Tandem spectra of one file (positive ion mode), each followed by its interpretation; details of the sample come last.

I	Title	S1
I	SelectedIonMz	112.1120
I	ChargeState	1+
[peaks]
70.9802 <2913>, 71.9278 <365>, 72.9365 <1523>, 73.9363 <576>, 84.0806 <10000> [C5H10N+], 85.0849 <388>,
85.9356 <926>, 112.1125 <3159> [C7H14N+ (precursor)]
Annotation: Composition C7H14N+; not identified further. Estimated probability 1.00. Eluted at 53 s.
Ranked candidates for C7H14N [M]+: 4-azoniaspiro[3.4]octane, C1CC[N+]2(C1)CCC2 (0.30); 1-ethyl-1-azoniabicyclo[3.1.0]hexane, CC[N+]12CCCC1C2 (0.05); not listed (0.65)

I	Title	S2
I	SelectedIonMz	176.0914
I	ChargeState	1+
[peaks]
72.0446 <10000> [C3H6NO+], 74.0607 <4038> [C3H8NO+], 85.0277 <9180> [C4H5O2+], 85.0758 <275>, 93.9738 <3159>, 102.9442 <960>,
150.0687 <399>
Annotation: Composition C7H14NO4+; not identified further. Estimated probability 0.98. Eluted at 54 s.

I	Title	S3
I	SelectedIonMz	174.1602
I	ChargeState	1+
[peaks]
60.0552 <717>, 70.0655 <4705> [C4H8N+], 71.0683 <425>, 72.0810 <10000> [C4H10N+], 115.1229 <779> [C6H15N2+], 129.1016 <4041> [C6H13N2O+],
130.9548 <1101>
Annotation: Composition C8H20N3O+; not identified further. Estimated probability 1.00. Eluted at 56 s.

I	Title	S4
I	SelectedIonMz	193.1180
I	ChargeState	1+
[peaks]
72.0456 <1531>, 84.0483 <452>, 86.0606 <2014> [C4H8NO+], 87.0416 <829>, 89.0696 <748>, 104.0705 <2288> [C4H10NO2+],
116.0703 <2917> [C5H10NO2+], 129.9375 <468>, 134.0816 <10000> [C5H12NO3+], 193.1158 <497>
Annotation: C7H17N2O4+; most likely C7H16N2O4 as [M+H]+. No structure assigned. Likely class: Carboxylic acids and derivatives. Estimated probability 0.98. Eluted at 69 s.
Ranked candidates for C7H16N2O4 [M+H]+: NC(=O)CCNC(CO)(CO)CO (0.30); not listed (0.70)

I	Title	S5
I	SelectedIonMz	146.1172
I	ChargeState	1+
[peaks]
60.0804 <2822> [C3H10N+], 72.0813 <10000> [C4H10N+], 80.9453 <1545>, 84.0446 <8916> [C4H6NO+], 84.0847 <246>, 87.0438 <4485> [C4H7O2+],
100.0739 <759>, 112.1092 <1982>, 125.8780 <457>, 141.1375 <255>
Annotation: Composition C7H16NO2+; not identified further. Estimated probability 1.00. Eluted at 72 s.

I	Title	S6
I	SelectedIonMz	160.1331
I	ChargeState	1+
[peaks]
60.0810 <10000> [C3H10N+], 72.0806 <798> [C4H10N+], 83.0492 <2283> [C5H7O+], 84.0524 <834>, 85.0275 <2542> [C4H5O2+], 101.0592 <5845> [C5H9O2+],
102.0910 <1736> [C5H12NO+], 103.0388 <2421>, 103.0932 <922>, 160.1317 <3306> [C8H18NO2+ (precursor)]
Annotation: Composition C8H18NO2+; not identified further. Likely class: Organonitrogen compounds. Estimated probability 1.00. Eluted at 78 s.

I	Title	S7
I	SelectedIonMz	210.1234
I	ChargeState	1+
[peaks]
71.0600 <9302> [C3H7N2+], 98.0600 <5229> [C5H8NO+], 114.1025 <3176> [C5H12N3+], 140.0703 <4746> [C7H10NO2+], 142.0861 <7046> [C7H12NO2+], 166.1024 <1040>,
169.0970 <1959> [C8H13N2O2+], 192.1129 <10000> [C10H14N3O+], 193.1164 <1022>, 210.1222 <1586> [C10H16N3O2+ (precursor)]
Annotation: C10H16N3O2+; most likely C10H15N3O2 as [M+H]+. No structure assigned. Estimated probability 0.92. Eluted at 80 s.

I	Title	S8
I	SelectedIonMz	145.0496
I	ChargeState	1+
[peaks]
60.0810 <1307>, 85.0285 <10000> [C4H5O2+], 87.0458 <541>, 88.0451 <1783>, 112.1107 <941>
Annotation: Composition C6H9O4+; not identified further. Estimated probability 0.97. Eluted at 88 s.

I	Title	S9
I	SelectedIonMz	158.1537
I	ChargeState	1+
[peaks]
85.0648 <10000> [C5H9O+], 101.0584 <818>, 123.1160 <1658> [C9H15+], 158.1531 <1285> [C9H20NO+ (precursor)]
Annotation: Composition C9H20NO+; not identified further. Estimated probability 0.98. Eluted at 91 s.

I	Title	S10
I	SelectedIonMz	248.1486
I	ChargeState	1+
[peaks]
60.0798 <1532> [C3H10N+], 80.9482 <617>, 85.0281 <10000> [C4H5O2+], 85.0663 <463>, 87.0452 <685>, 99.0532 <721>,
103.0408 <2012> [C7H5N+•], 144.0993 <423>, 185.0508 <475>, 189.0766 <822> [C8H13O5+]
Annotation: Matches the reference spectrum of CAR 4:0;O: C11H21NO5, ion [M+H]+. Eluted at 94 s.

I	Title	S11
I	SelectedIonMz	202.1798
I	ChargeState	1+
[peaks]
60.0812 <903> [C3H10N+], 62.0607 <1304> [C2H8NO+], 85.0286 <10000> [C4H5O2+], 85.0653 <612> [C5H9O+], 86.0321 <235>, 102.0912 <3015> [C5H12NO+],
103.0951 <248>, 123.1178 <303>, 144.1023 <284>, 202.1805 <748> [C11H24NO2+ (precursor)]
Annotation: Composition C11H24NO2+; not identified further. Estimated probability 0.92. Eluted at 99 s.

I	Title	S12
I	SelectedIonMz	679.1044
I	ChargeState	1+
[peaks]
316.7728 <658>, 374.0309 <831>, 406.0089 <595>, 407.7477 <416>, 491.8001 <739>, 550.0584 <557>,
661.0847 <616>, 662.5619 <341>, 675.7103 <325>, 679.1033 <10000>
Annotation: No annotation. Eluted at 102 s.

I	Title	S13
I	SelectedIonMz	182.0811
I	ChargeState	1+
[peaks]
78.0411 <925>, 91.0539 <6270> [C7H7+], 95.0488 <2593> [C6H7O+], 97.9695 <1860>, 119.0490 <6338> [C8H7O+], 123.0447 <2783> [C7H7O2+],
124.9998 <897>, 136.0759 <10000> [C8H10NO+], 137.0775 <1461>, 138.0769 <861>
Annotation: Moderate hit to Tyrosine, NC(Cc1ccc(O)cc1)C(=O)O; C9H11NO3 as [M+H]+. The formula is firmer than the structure. (Carboxylic acids and derivatives). Eluted at 110 s.

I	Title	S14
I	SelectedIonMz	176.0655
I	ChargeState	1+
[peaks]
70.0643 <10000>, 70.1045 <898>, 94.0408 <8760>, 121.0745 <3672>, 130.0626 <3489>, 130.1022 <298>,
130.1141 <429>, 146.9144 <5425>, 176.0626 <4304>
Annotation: Unknown. Eluted at 121 s.

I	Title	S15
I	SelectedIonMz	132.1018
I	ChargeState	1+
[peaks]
61.0399 <382>, 62.9271 <1877>, 69.0691 <3672> [C5H9+], 70.0648 <1478> [C4H8N+], 71.0508 <364>, 77.0383 <1284>,
86.0966 <10000> [C5H12N+], 87.0995 <952>, 90.9023 <5181>, 92.9023 <2629>
Annotation: C6H14NO2+; most likely C6H13NO2 as [M+H]+. No structure assigned. Likely class: Carboxylic acids and derivatives. Estimated probability 0.96. Eluted at 145 s.
Ranked candidates for C6H13NO2 [M+H]+: Norleucine, CCCCC(N)C(=O)O (0.05); Leucine, CC(C)CC(N)C(=O)O (0.05); Isoleucine, CCC(C)C(N)C(=O)O (0.05); not listed (0.85)

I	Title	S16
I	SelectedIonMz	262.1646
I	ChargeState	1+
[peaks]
60.0806 <2125> [C3H10N+], 85.0282 <10000> [C4H5O2+], 136.0584 <870>, 136.0729 <1171>, 154.0899 <974>, 164.9175 <1089>,
169.9265 <3701>, 185.0819 <1154>, 204.1260 <1245>, 219.0170 <680>
Annotation: Lipid: CAR 5:0;O (C12H23NO5, [M+H]+). Only the carbons, unsaturation and extra oxygens of the chain are known. Eluted at 148 s.

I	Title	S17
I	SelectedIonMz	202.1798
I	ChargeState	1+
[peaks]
62.0602 <9331> [C2H8NO+], 70.0649 <1602> [C4H8N+], 84.0803 <1761> [C5H10N+], 85.0095 <1790>, 85.0287 <10000> [C4H5O2+], 87.0990 <1826>,
88.0770 <1631>, 102.0904 <1477> [C5H12NO+], 112.1094 <1542>, 112.9912 <1716>
Annotation: Composition C11H24NO2+; not identified further. Estimated probability 0.93. Eluted at 164 s.

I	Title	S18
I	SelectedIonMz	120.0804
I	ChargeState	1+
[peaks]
72.9371 <620>, 77.0391 <4890> [C6H5+], 78.0434 <562>, 81.9377 <1577>, 91.0544 <3323> [C7H7+], 94.0735 <420>,
103.0545 <10000> [C8H7+], 104.0575 <688>, 118.0636 <421>, 120.0810 <3130> [C8H10N+ (precursor)]
Annotation: Composition C8H10N+; not identified further. Possibly formed in the source. Estimated probability 1.00. Eluted at 211 s.

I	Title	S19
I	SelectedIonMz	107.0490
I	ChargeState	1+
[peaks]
65.0381 <1246> [C5H5+], 67.9331 <4277>, 68.9806 <1942>, 77.0385 <10000> [C6H5+], 77.0688 <662>, 77.0958 <760>,
79.0537 <5913> [C6H7+], 79.0973 <434>, 81.9355 <1589>, 92.0491 <1194>
Annotation: Composition C7H7O+; not identified further. Estimated probability 1.00. Eluted at 217 s.

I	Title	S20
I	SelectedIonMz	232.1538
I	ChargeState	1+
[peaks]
60.0812 <1425> [C3H10N+], 85.0286 <10000> [C4H5O2+], 93.9742 <674>, 95.9710 <934>, 97.0279 <856> [C5H5O2+], 105.0734 <1343>,
111.9686 <1442>, 173.0787 <752>, 174.9315 <603>, 175.9175 <921>
Annotation: Composition C11H22NO4+; not identified further. Estimated probability 1.00. Eluted at 276 s.

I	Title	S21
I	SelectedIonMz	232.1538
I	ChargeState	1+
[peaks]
85.0281 <10000> [C4H5O2+], 95.0472 <789>, 99.0264 <803>, 100.0306 <1289>, 100.1021 <608>, 112.0749 <959> [C6H10NO+],
113.0575 <637>, 145.0294 <991>, 170.0632 <4392>, 198.9306 <746>
Annotation: Composition C11H22NO4+; not identified further. Estimated probability 0.99. Eluted at 306 s.

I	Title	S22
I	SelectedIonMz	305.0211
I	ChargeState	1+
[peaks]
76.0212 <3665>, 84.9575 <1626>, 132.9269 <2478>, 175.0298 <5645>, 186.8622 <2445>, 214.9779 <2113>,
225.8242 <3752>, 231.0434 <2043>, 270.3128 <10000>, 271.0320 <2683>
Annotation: Not annotated. Eluted at 418 s.

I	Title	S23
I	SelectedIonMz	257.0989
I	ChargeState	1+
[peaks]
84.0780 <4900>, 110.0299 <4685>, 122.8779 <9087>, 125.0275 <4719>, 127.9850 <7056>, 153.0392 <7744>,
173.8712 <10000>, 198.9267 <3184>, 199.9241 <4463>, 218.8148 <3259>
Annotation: No confident match or formula. Eluted at 434 s.

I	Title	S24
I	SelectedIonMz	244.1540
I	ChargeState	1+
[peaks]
77.0162 <989>, 82.0712 <864>, 83.0491 <2415> [C5H7O+], 85.0282 <10000> [C4H5O2+], 86.0324 <1082>, 124.0867 <759>,
129.0629 <1164>, 141.9865 <981>, 186.9037 <1049>, 209.8720 <692>
Annotation: Composition C12H22NO4+; not identified further. Estimated probability 1.00. Eluted at 504 s.

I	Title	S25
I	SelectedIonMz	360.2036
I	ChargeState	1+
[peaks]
62.0603 <1142> [C2H8NO+], 81.0695 <654> [C6H9+], 84.0813 <685> [C5H10N+], 95.0842 <778>, 102.0910 <10000> [C5H12NO+], 103.0940 <1481>,
123.1170 <1863> [C9H15+], 124.1205 <575>, 128.1054 <659>, 360.2001 <1120> [C17H30NO7+ (precursor)]
Annotation: C17H30NO7+; most likely C17H29NO7 as [M+H]+. No structure assigned. Estimated probability 0.90. Eluted at 513 s.
Ranked candidates for C17H29NO7 [M+H]+: CC1(C)CC(OC(=O)CC(CC(=O)O)C(=O)O)CC(C)(C)N1CCO (in silico) (0.13); not listed (0.87)

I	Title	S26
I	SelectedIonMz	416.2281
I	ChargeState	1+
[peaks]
81.0705 <1774> [C6H9+], 84.0799 <979> [C5H10N+], 85.0647 <672> [C5H9O+], 102.0911 <587> [C5H12NO+], 115.0384 <1294> [C5H7O3+], 123.1167 <3518> [C9H15+],
159.0651 <1570> [C7H11O4+], 216.1225 <10000> [C10H18NO4+], 217.1241 <2502>, 416.2288 <2546> [C20H34NO8+ (precursor)]
Annotation: C20H34NO8+; most likely C20H33NO8 as [M+H]+. No structure assigned. Estimated probability 0.92. Eluted at 616 s.
Ranked candidates for C20H33NO8 [M+H]+: COC(=O)CCC(=O)OCCN1C(C)(C)CC(OC(=O)CCC(=O)O)CC1(C)C (in silico) (0.17); not listed (0.83)

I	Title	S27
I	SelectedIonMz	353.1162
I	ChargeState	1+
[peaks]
70.0648 <7290> [C4H8N+], 91.0542 <7979> [C7H7+], 95.0843 <4580>, 128.0517 <5649>, 136.0758 <4976> [C8H10NO+], 144.0280 <3855>,
160.0426 <7188> [C6H10NO2S+], 172.0435 <10000> [C7H10NO2S+], 174.0552 <5361> [C10H8NO2+], 202.1048 <3850>
Annotation: C16H21N2O5S+; most likely C16H20N2O5S as [M+H]+. No structure assigned. Likely class: Carboxylic acids and derivatives. Estimated probability 0.93. Eluted at 627 s.
Ranked candidates for C16H20N2O5S [M+H]+: Benzylpenicilloic acid, CC1(C)SC(C(NC(=O)Cc2ccccc2)C(=O)O)NC1C(=O)O (0.33); CC1(C)C(C(=O)O)N2C(=O)C(NC(=O)Cc3ccccc3)C2[SH]1O (0.14); not listed (0.53)

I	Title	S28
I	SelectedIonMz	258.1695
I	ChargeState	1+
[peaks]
67.0539 <2024> [C5H7+], 81.0699 <10000> [C6H9+], 95.0855 <6660> [C7H11+], 115.0690 <3977>, 121.1007 <4497> [C9H13+], 123.1166 <5708> [C9H15+],
170.0782 <1495>, 198.9271 <1888>, 198.9380 <1433>, 220.0777 <3323>
Annotation: Composition C13H24NO4+; not identified further. Estimated probability 0.92. Eluted at 649 s.

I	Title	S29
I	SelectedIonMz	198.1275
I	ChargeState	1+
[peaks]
80.9412 <1384>, 91.0534 <10000> [C7H7+], 92.0570 <2190>, 93.0703 <1836> [C7H9+], 95.0814 <1309>, 96.9604 <1759>,
113.9640 <1940>, 159.9637 <1870>, 166.9545 <1217>, 181.1019 <1276> [C14H13+]
Annotation: Composition C14H16N+; not identified further. Likely class: Benzene and substituted derivatives. Estimated probability 0.93. Eluted at 673 s.

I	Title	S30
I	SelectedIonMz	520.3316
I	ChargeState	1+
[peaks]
89.0597 <10000> [C4H9O2+], 102.0916 <919>, 133.0855 <5190> [C6H13O3+], 177.1110 <2275> [C8H17O4+], 216.1225 <996> [C10H18NO4+], 221.1369 <447> [C10H21O5+],
415.2451 <498>, 503.3045 <1140> [C22H47O12+], 504.3073 <572>, 520.3316 <455> [C22H50NO12+ (precursor)]
Annotation: Composition C22H50NO12+; not identified further. Likely class: Organooxygen compounds. Estimated probability 0.98. Eluted at 684 s.

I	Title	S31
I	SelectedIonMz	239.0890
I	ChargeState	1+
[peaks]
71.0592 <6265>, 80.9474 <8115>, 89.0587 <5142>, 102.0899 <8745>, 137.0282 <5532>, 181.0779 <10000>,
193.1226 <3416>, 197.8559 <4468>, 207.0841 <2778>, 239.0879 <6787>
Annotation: Unknown. Eluted at 684 s.

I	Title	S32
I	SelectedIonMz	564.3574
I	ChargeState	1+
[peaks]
87.0428 <648>, 89.0597 <10000> [C4H9O2+ (piece *CCOCCO)], 131.0762 <443>, 133.0855 <6924> [C6H13O3+ (piece *CCOCCOCCO)], 177.1113 <2217> [C8H17O4+ (piece *CCOCCOCCOCCO)], 178.1158 <539>,
515.9917 <387>, 547.3321 <1924> [C24H51O13+], 548.3347 <626>, 549.3362 <991>
Annotation: dodecaethylene glycol, OCCOCCOCCOCCOCCOCCOCCOCCOCCOCCOCCOCCO; C24H50O13, [M+NH4]+. No standard was run. Likely class: Organooxygen compounds. Estimated probability 0.93. Eluted at 700 s.
Ranked candidates for C24H50O13 [M+NH4]+: dodecaethylene glycol, OCCOCCOCCOCCOCCOCCOCCOCCOCCOCCOCCOCCO (0.93); not listed (0.07)

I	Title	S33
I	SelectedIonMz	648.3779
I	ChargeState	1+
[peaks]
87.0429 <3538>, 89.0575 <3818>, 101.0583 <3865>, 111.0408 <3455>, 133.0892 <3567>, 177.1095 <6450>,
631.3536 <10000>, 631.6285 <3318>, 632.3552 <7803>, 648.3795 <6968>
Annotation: Unassigned. Eluted at 709 s.

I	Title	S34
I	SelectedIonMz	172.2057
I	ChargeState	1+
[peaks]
60.0811 <10000> [C3H10N+], 61.0840 <958>, 71.0853 <1971> [C5H11+], 85.9426 <284>, 96.9598 <501>, 97.9904 <204>,
101.9396 <751>, 172.2058 <9712> [C11H26N+ (precursor)]
Annotation: Composition C11H26N+; not identified further. Estimated probability 1.00. Eluted at 760 s.
Ranked candidates: octyltrimethylammonium ion, CCCCCCCC[N+](C)(C)C as [M]+ (0.16); Iproheptine, CC(C)CCCC(C)NC(C)C as [M+H]+ (0.14); trimethyl(2-methylheptyl)azanium, CCCCCC(C)C[N+](C)(C)C as [M]+ (0.03); trimethyl(octan-3-yl)azanium, CCCCCC(CC)[N+](C)(C)C as [M]+ (0.03); not listed (0.64)

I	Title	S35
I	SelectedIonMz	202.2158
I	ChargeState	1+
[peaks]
72.0810 <600> [C4H10N+], 90.0911 <762> [C4H12NO+], 100.1121 <2257> [C6H14N+], 102.0899 <678>, 142.1584 <10000> [C9H20N+], 143.1634 <1680>,
146.1524 <686>, 147.1538 <425>, 160.8962 <441>, 202.2147 <1912> [C12H28NO+ (precursor)]
Annotation: C12H28NO+; most likely C12H27NO as [M+H]+. No structure assigned. Estimated probability 0.92. Eluted at 763 s.
Ranked candidates for C12H27NO [M+H]+: 4-(dibutylamino)butan-2-ol, CCCCN(CCCC)CCC(C)O (in silico) (0.11); not listed (0.89)

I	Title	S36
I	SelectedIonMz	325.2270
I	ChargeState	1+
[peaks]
84.0810 <2371> [C5H10N+], 86.0964 <10000> [C5H12N+], 87.0997 <551>, 91.0542 <9585> [C7H7+ benzyl/tropylium], 91.1060 <208>, 92.0574 <976>,
148.1100 <264>, 233.1643 <3103> [C14H21N2O+], 234.1678 <791>, 325.2247 <858> [C21H29N2O+ (precursor)]
Annotation: [M]+, C21H29N2O, CC[N+](CC)(CC(=O)Nc1c(C)cccc1C)Cc1ccccc1, Denatonium [level 2]. Eluted at 809 s.

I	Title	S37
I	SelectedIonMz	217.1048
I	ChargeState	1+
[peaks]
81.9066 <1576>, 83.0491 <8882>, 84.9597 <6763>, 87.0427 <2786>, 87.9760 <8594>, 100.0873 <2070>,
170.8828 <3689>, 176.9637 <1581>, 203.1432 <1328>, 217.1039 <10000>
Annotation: Unassigned. Eluted at 852 s.

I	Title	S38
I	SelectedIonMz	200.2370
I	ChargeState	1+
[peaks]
60.0811 <10000> [C3H10N+], 61.0823 <473>, 71.0859 <3101> [C5H11+], 84.0814 <551>, 85.1005 <1323> [C6H13+], 96.9602 <3315>,
102.0913 <1553>, 113.9629 <484>, 142.1578 <511>, 200.2374 <1176> [C13H30N+ (precursor)]
Annotation: C13H30N+; most likely C13H30N as [M]+. No structure assigned. Likely class: Organonitrogen compounds. Estimated probability 0.96. Eluted at 858 s.
Ranked candidates for C13H30N [M]+: decyltrimethylammonium ion, CCCCCCCCCC[N+](C)(C)C (0.46); not listed (0.54)

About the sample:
Source: Homo sapiens
MS platform: 6540 Q-TOF LC/MS
Sample: time: 16 h; treatment: unstimulated control; material: MAIT cells (CD161+ TCR Va7.2+), intracellular extract
Study: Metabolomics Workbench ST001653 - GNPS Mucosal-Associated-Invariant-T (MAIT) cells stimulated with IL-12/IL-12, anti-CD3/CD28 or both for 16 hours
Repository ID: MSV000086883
